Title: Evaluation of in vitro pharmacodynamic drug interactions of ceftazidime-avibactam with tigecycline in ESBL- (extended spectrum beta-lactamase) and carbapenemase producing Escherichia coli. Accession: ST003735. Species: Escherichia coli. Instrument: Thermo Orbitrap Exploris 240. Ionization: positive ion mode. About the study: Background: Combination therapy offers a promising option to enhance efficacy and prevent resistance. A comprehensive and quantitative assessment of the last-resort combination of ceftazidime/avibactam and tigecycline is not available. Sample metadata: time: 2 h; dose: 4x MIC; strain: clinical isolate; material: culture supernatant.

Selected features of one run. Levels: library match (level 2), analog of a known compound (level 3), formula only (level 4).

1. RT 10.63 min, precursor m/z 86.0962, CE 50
strong (>30%): 44.049 [C2H6N+ loss of C3H6] 86.096 [precursor]
medium (5-30%): 41.038 [C3H5+ loss of C2H7N] 43.054 [C3H7+ loss of C2H5N] 69.070 [C5H9+ loss of NH3]
weak (<5%): 42.034 [C2H4N+ loss of C3H8] 57.057 58.065 [C3H8N+ loss of C2H4] 68.049 69.033
-> The ion is C5H12N+. Possibly formed in the source. (p = 1.00)

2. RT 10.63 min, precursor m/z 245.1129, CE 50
strong (>30%): 70.065 [C4H8N+] 71.068 84.081 [C5H10N+] 86.096 [C5H12N+] 87.100
medium (5-30%): 94.070
-> Likely formula C10H16N2O5 ([M+H]+, ion C10H17N2O5+). Likely class: Carboxylic acids and derivatives. (p = 0.94).
Candidates for C10H16N2O5 [M+H]+, with the chance of each: Prolylglutamic acid, O=C(O)CCC(NC(=O)C1CCCN1)C(=O)O 0.26 | not listed 0.74

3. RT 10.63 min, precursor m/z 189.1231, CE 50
strong (>30%): 44.049 [C2H6N+] 72.081 [C4H10N+] 86.060 [C4H8NO+] 86.096 [C5H12N+]
medium (5-30%): 55.054 [C4H7+] 68.050 [C4H6N+] 120.081
-> The ion is C8H17N2O3+. Possibly formed in the source. (p = 1.00)

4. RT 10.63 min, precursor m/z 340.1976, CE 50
strong (>30%): 86.096 [C5H12N+] 110.071 [C5H8N3+] 156.077 [C6H10N3O2+]
medium (5-30%): 56.008
-> Likely formula C15H25N5O4 ([M+H]+, ion C15H26N5O4+). (p = 0.98).
Candidates for C15H25N5O4 [M+H]+, with the chance of each: CCC(C)C(NC(=O)C(C)N)C(=O)NC(Cc1cnc[nH]1)C(=O)O 0.46 | CC(C)CC(NC(=O)C(C)N)C(=O)NC(Cc1cnc[nH]1)C(=O)O 0.05 | not listed 0.49

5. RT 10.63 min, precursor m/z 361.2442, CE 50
strong (>30%): 84.081 [C5H10N+] 129.102 [C6H13N2O+]
medium (5-30%): 56.049 [C3H6N+] 70.065 [C4H8N+] 74.060 [C3H8NO+] 84.044 [C4H6NO+] 86.096 [C5H12N+] 260.198
weak (<5%): 147.113 187.144 [C9H19N2O2+] 230.150 [C10H20N3O3+] 358.699
-> Likely formula C16H32N4O5 ([M+H]+, ion C16H33N4O5+). Likely class: Polypeptides. (p = 1.00).
Candidates for C16H32N4O5 [M+H]+, with the chance of each: Thr-Lys-Leu, CC(C)CC(NC(=O)C(CCCCN)NC(=O)C(N)C(C)O)C(=O)O 0.27 | Thr-Lys-Ile, CCC(C)C(NC(=O)C(CCCCN)NC(=O)C(N)C(C)O)C(=O)O 0.05 | not listed 0.68

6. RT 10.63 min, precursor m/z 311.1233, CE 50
strong (>30%): 84.044 [C4H6NO+] 110.071 136.076 [C8H10NO+]
medium (5-30%): 91.054 [C7H7+] 126.833 128.070 [C6H10NO2+] 156.074 263.291 274.819
-> Likely formula C14H18N2O6 ([M+H]+, ion C14H19N2O6+). Likely class: Carboxylic acids and derivatives. (p = 0.96).
Candidates for C14H18N2O6 [M+H]+, with the chance of each: tyrosylglutamic acid, NC(Cc1ccc(O)cc1)C(=O)NC(CCC(=O)O)C(=O)O 0.39 | Glutamyltyrosine, NC(CCC(=O)NC(Cc1ccc(O)cc1)C(=O)O)C(=O)O 0.13 | alpha-Glutamyl-Tyrosine, NC(CCC(=O)O)C(=O)NC(Cc1ccc(O)cc1)C(=O)O 0.06 | not listed 0.42

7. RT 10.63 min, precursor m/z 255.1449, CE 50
strong (>30%): 70.065 [C4H8N+] 84.081 [C5H10N+] 110.071 [C5H8N3+]
medium (5-30%): 60.909 86.096 [C5H12N+] 126.054 [C6H8NO2+]
-> Likely formula C11H18N4O3 ([M+H]+, ion C11H19N4O3+). (p = 0.98)

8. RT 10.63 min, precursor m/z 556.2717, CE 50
strong (>30%): 70.065 [C4H8N+] 244.130 [C11H14N7+]
medium (5-30%): 84.080 [C5H10N+] 127.087 [C6H11N2O+] 129.102 [C6H13N2O+] 147.077 [C5H11N2O3+] 155.082 [C7H11N2O2+] 227.103 301.152 398.203 [C17H28N5O6+]
-> Likely formula C23H37N7O9 ([M+H]+, ion C23H38N7O9+). (p = 0.99).
Candidates for C23H37N7O9 [M+H]+, with the chance of each: CC(O)C(NC(=O)CN)C(=O)N1CCCC1C(=O)NCC(=O)N1CCCC1C(=O)NC(CCC(N)=O)C(=O)O 0.11 | not listed 0.89

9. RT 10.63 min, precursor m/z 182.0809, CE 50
strong (>30%): 70.065 91.055 [C7H7+ loss of C2H5NO3] 119.049 [C8H7O+ loss of CH5NO2] 123.044 [C7H7O2+ loss of C2H5NO] 136.075 [C8H10NO+ loss of CH2O2]
medium (5-30%): 60.961 95.049 [C6H7O+ loss of C3H5NO2] 112.074 165.056
-> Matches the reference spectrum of Tyrosine. Formula C9H11NO3, ion [M+H]+, structure NC(Cc1ccc(O)cc1)C(=O)O.

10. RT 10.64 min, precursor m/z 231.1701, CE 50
strong (>30%): 72.081 [C4H10N+] 86.096 [C5H12N+]
medium (5-30%): 55.054 [C4H7+] 69.070 70.065 [C4H8N+]
weak (<5%): 126.091 132.102 [C6H14NO2+ loss of C5H9NO]
-> [M+H]+, C11H22N2O3, C(C)C(C)C(NC(=O)C(N)C(C)C)C(=O)O, ValylIsoleucine [level 2] No standard was run, so an isomer is possible.

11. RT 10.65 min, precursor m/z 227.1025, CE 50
strong (>30%): 70.065 [C4H8N+ pyrrolinium (proline/pyrrolidine immonium)] 84.044 [C4H6NO+ (*C1CCC(=O)N1)] 116.071 [C5H10NO2+]
medium (5-30%): 56.050 [C3H6N+] 58.065 68.049 72.081 86.096 113.071 181.097 [C9H13N2O2+ loss of CH2O2] 227.103 [precursor]
weak (<5%): 69.070 115.044 153.139 181.134 184.873
-> PyroGlu-Pro, C10H14N2O4, [M+H]+, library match (level 2). SMILES O=C1CCC(C(=O)N2CCCC2C(=O)O)N1

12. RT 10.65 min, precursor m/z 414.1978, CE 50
strong (>30%): 70.065 [C4H8N+] 84.081 [C5H10N+] 86.060 [C4H8NO+] 244.129 [C10H18N3O4+]
medium (5-30%): 73.018 115.087 [C5H11N2O+] 127.087 [C6H11N2O+] 135.123 143.082 [C6H11N2O2+] 147.077 [C5H11N2O3+] 155.082 [C7H11N2O2+] 163.848 171.077 [C7H11N2O3+] 190.140 301.147
-> Likely formula C17H27N5O7 ([M+H]+, ion C17H28N5O7+). Likely class: Polypeptides. (p = 0.99)
